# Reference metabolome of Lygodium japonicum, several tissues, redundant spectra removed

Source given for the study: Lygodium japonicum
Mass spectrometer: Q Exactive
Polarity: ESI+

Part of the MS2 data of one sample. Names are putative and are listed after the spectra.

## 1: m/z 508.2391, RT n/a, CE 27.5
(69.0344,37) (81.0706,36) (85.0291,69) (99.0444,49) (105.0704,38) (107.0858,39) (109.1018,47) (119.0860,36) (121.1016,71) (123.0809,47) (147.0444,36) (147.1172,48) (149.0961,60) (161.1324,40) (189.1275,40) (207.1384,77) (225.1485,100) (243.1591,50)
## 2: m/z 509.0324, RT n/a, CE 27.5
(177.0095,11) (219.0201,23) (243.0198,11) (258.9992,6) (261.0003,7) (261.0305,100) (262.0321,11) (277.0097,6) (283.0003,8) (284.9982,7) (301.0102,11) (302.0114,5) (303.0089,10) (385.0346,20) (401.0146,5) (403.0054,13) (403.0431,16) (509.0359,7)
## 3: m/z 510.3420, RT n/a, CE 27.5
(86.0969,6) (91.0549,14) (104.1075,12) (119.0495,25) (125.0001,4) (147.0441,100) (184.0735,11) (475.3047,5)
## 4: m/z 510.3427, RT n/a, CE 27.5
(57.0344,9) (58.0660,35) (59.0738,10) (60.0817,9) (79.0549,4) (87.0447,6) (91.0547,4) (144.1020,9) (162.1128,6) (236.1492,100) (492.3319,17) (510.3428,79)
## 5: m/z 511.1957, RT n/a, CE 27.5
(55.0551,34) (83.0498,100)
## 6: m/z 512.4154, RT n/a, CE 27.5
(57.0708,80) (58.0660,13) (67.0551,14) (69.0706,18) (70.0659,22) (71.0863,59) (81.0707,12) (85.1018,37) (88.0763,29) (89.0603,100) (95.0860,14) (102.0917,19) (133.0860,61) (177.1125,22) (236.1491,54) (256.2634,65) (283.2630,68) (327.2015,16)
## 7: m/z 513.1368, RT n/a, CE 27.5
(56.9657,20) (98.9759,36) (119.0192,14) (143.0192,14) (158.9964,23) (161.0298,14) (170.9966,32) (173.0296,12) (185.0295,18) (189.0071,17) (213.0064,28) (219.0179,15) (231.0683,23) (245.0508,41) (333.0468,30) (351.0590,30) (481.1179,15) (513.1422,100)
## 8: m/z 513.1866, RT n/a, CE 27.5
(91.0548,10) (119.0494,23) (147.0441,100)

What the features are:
1 (508.2391): Likely formula C22H34O12 ([M+NH4]+, ion C22H38NO12+).
Peak assignments: m/z 243.1591 C13H23O4+; m/z 225.1485 C13H21O3+; m/z 207.1384 C13H19O2+; m/z 189.1275 C13H17O+; m/z 161.1324 C12H17+; m/z 149.0961 C10H13O+; m/z 147.1172 C11H15+; m/z 147.0444 C9H7O2+; m/z 123.0809 C8H11O+; m/z 121.1016 C9H13+; m/z 119.0860 C9H11+; m/z 109.1018 C8H13+; m/z 107.0858 C8H11+; m/z 105.0704 C8H9+; m/z 99.0444 C5H7O2+; m/z 85.0291 C4H5O2+; m/z 81.0706 C6H9+; m/z 69.0344 C4H5O+
2 (509.0324): No confident match or formula.
3 (510.3420): Likely formula C28H44O7 ([M+NH4]+, ion C28H48NO7+). Class: Cinnamic acids and derivatives.
Peak assignments: m/z 184.0735 C9H12O4+•; m/z 147.0441 C9H7O2+; m/z 119.0495 C8H7O+; m/z 91.0549 C7H7+
4 (510.3427): Ion formula C28H48NO7+; adduct and structure open. Confidence 0.96.
Peak assignments: m/z 510.3428 C28H48NO7+ (precursor); m/z 492.3319 C28H46NO6+ loss of H2O; m/z 236.1492 C10H22NO5+; m/z 162.1128 C7H16NO3+; m/z 144.1020 C7H14NO2+; m/z 91.0547 C7H7+; m/z 87.0447 C4H7O2+; m/z 79.0549 C6H7+; m/z 60.0817 C3H10N+; m/z 58.0660 C3H8N+; m/z 57.0344 C3H5O+
5 (511.1957): Not annotated.
6 (512.4154): Ion formula C26H58NO8+; adduct and structure open. Class: Organooxygen compounds.
Peak assignments: m/z 327.2015 C14H31O8+ loss of C12H27N; m/z 256.2634 C16H34NO+; m/z 236.1491 C10H22NO5+; m/z 177.1125 C8H17O4+; m/z 133.0860 C6H13O3+; m/z 95.0860 C7H11+; m/z 89.0603 C4H9O2+; m/z 85.1018 C6H13+; m/z 81.0707 C6H9+; m/z 71.0863 C5H11+; m/z 69.0706 C5H9+; m/z 67.0551 C5H7+; m/z 57.0708 C4H9+
7 (513.1368): Not annotated.
8 (513.1866): Ion formula C26H29N2O9+; adduct and structure open. Confidence 0.93.
Peak assignments: m/z 147.0441 C9H7O2+; m/z 119.0494 C8H7O+; m/z 91.0548 C7H7+
